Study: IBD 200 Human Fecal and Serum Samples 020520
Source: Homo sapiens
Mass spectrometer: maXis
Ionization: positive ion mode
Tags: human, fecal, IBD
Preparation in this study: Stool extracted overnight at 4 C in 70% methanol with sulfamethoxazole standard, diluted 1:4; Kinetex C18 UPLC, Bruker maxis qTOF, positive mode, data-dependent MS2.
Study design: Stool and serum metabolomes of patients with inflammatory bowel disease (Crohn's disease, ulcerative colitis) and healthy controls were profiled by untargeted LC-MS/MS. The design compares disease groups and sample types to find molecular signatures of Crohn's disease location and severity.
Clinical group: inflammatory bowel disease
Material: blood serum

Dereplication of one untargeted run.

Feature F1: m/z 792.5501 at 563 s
[184.0728, 68.7],
[185.0768, 7.3],
[341.3031, 4.2],
[651.5306, 100.0],
[652.5370, 49.0],
[653.5382, 10.0],
[723.5333, 3.7],
[731.5023, 4.1] = C43H72O7P+ (loss of C2H7NO),
[790.5640, 4.1],
[792.5562, 4.6] = C45H79NO8P+ precursor
Which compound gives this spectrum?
The ion is C45H79NO8P+. Class: Glycerophospholipids. (p = 1.00)

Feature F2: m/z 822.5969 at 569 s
[184.0732, 100.0],
[185.0755, 10.8],
[305.9813, 17.3],
[306.9811, 10.0],
[623.5005, 9.0] = C34H72O7P+ (loss of C13H13NO),
[645.4849, 30.2] = C36H70O7P+ (loss of C11H15NO),
[677.5344, 6.0],
[678.5604, 6.1] = C41H77NO4P+ (loss of C6H8O4),
[769.4795, 23.5],
[822.6017, 7.9] = C47H85NO8P+ precursor
Best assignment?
The ion is C47H85NO8P+. Class: Glycerophospholipids. (p = 0.97)

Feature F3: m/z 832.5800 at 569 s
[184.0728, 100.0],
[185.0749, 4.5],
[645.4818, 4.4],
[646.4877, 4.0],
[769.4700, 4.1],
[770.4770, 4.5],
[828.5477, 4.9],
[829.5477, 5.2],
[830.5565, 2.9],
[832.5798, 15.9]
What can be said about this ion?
The ion is C46H84NNaO8P+. Class: Glycerophospholipids. Another ion of the same compound would help confirm this. (p = 0.94)

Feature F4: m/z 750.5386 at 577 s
[164.0079, 10.1],
[184.0729, 100.0],
[359.2581, 27.1] = C23H35O3+,
[387.2862, 20.5],
[392.2926, 9.9] = C20H43NO4P+,
[609.5134, 9.0],
[611.5353, 23.6],
[612.5423, 12.9],
[748.5151, 10.8],
[750.5319, 11.6]
Identity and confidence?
The ion is C43H77NO7P+. Class: Glycerophospholipids. (p = 1.00)

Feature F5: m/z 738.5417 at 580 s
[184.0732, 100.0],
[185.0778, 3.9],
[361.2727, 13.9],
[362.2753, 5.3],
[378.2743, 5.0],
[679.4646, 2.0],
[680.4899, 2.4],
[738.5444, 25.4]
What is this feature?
[M+H]+ of PC O-34:5, C42H76NO7P (rule-based lipid annotation).

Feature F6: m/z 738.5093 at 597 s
[125.0013, 3.2],
[184.0729, 100.0],
[239.2336, 3.4],
[313.2711, 15.1],
[314.2764, 3.5],
[361.2691, 11.2],
[378.2779, 4.5] = C19H41NO4P+,
[597.4838, 29.1],
[598.4828, 6.8],
[738.5019, 3.4] = C41H73NO8P+ precursor
What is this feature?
The ion is C41H73NO8P+. Class: Glycerophospholipids. (p = 0.99)

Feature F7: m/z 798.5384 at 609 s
[164.0063, 14.1],
[184.0717, 100.0],
[185.0759, 16.9],
[621.4779, 14.9],
[745.4725, 12.6],
[755.4938, 16.5] = C42H71NNaO7P+•,
[756.4910, 5.7],
[794.5684, 5.9],
[795.5963, 5.5],
[798.5303, 14.4]
Annotation?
The ion is C45H78NNaO7P+. Class: Glycerophospholipids. Another ion of the same compound would help confirm this. (p = 0.97)

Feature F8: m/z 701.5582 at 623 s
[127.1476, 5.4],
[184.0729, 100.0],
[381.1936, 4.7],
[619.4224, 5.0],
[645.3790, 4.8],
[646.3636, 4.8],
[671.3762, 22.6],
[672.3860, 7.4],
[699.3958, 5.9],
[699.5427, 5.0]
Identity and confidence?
Lipid: SM 34:2;O2 (C39H77N2O6P, [M+H]+). Sum composition; the individual chains are not resolved.
